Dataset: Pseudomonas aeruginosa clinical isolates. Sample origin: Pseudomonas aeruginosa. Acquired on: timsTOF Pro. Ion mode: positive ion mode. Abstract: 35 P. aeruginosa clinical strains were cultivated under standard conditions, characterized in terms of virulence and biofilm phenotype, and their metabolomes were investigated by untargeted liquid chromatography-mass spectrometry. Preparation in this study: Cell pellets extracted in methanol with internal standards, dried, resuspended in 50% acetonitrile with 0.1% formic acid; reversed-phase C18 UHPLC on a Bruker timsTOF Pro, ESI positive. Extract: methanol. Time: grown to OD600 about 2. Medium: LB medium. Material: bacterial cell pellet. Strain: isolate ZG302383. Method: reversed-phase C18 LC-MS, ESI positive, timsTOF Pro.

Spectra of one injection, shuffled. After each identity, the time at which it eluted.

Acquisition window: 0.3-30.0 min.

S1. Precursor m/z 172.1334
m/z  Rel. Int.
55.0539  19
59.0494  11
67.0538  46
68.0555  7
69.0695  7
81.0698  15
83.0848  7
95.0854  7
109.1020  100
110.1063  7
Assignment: Ion formula C9H18NO2+; adduct and structure open. Retention time: 17.9 min.
Fragment ions: 55.0539 = C4H7+; 59.0494 = C3H7O+; 67.0538 = C5H7+; 69.0695 = C5H9+; 81.0698 = C6H9+ loss of C3H9NO2; 83.0848 = C6H11+ loss of C3H7NO2; 95.0854 = C7H11+ loss of C2H7NO2; 109.1020 = C8H13+ loss of CH5NO2

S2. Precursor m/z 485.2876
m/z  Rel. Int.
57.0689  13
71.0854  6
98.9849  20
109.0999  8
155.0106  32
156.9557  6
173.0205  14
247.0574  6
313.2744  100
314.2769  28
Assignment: Tentative: LPG 16:0 (C22H45O9P, [M+H]+). The spectrum gives chain length, not branching or attachment site. Retention time: 18.8 min.
Fragment ions: 155.0106 = C3H8O5P+; 173.0205 = C3H10O6P+; 247.0574 = C6H16O8P+; 313.2744 = C19H37O3+

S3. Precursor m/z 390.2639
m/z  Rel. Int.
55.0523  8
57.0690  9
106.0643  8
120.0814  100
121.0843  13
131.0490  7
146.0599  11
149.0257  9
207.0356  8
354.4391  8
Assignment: C23H36NO4+; most likely C23H35NO4 as [M+H]+. No structure assigned. Retention time: 17.2 min.
Fragment ions: 57.0690 = C4H9+; 106.0643 = C7H8N+; 120.0814 = C8H10N+; 131.0490 = C9H7O+; 146.0599 = C9H8NO+
Candidates for C23H35NO4 [M+H]+, with the chance of each: 0.09 CCCCC(=O)CCCCCCCCC(=O)NC(Cc1ccccc1)C(=O)O (in silico); 0.06 CCCCCCCC(=O)CCCCCC(=O)NC(Cc1ccccc1)C(=O)O (in silico); 0.85 something else

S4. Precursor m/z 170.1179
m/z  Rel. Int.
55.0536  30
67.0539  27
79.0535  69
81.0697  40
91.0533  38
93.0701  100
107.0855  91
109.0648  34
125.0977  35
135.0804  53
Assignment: Ion formula C9H16NO2+; adduct and structure open. Retention time: 17.6 min.
Fragment ions: 55.0536 = C4H7+; 67.0539 = C5H7+; 79.0535 = C6H7+ loss of C3H9NO2; 81.0697 = C6H9+ loss of C3H7NO2; 93.0701 = C7H9+ loss of C2H7NO2; 107.0855 = C8H11+ loss of CH5NO2; 109.0648 = C7H9O+ loss of C2H7NO; 135.0804 = C9H11O+ loss of H2O + NH3

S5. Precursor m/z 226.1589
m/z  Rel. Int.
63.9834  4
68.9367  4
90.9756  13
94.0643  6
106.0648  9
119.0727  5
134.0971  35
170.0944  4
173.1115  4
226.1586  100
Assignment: Ion formula C16H20N+; adduct and structure open. Class: Benzene and substituted derivatives. Retention time: 17.3 min.
Fragment ions: 94.0643 = C6H8N+; 106.0648 = C7H8N+; 119.0727 = C8H9N+•; 134.0971 = C9H12N+ loss of C7H8; 226.1586 = C16H20N+ (precursor)

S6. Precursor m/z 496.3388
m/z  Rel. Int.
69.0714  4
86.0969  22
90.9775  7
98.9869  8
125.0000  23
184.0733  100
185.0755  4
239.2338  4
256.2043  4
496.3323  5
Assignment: Ion formula C24H51NO7P+; adduct and structure open. Class: Glycerophospholipids. Retention time: 18.4 min.
Fragment ions: 86.0969 = C5H12N+; 125.0000 = C2H6O4P+; 184.0733 = C5H15NO4P+

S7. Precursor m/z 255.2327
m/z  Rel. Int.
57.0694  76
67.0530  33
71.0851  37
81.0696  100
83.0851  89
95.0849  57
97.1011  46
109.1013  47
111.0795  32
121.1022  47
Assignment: Ion formula C16H31O2+; adduct and structure open. Retention time: 18.8 min.
Fragment ions: 57.0694 = C4H9+; 71.0851 = C5H11+; 81.0696 = C6H9+; 83.0851 = C6H11+; 95.0849 = C7H11+; 97.1011 = C7H13+; 109.1013 = C8H13+; 121.1022 = C9H13+
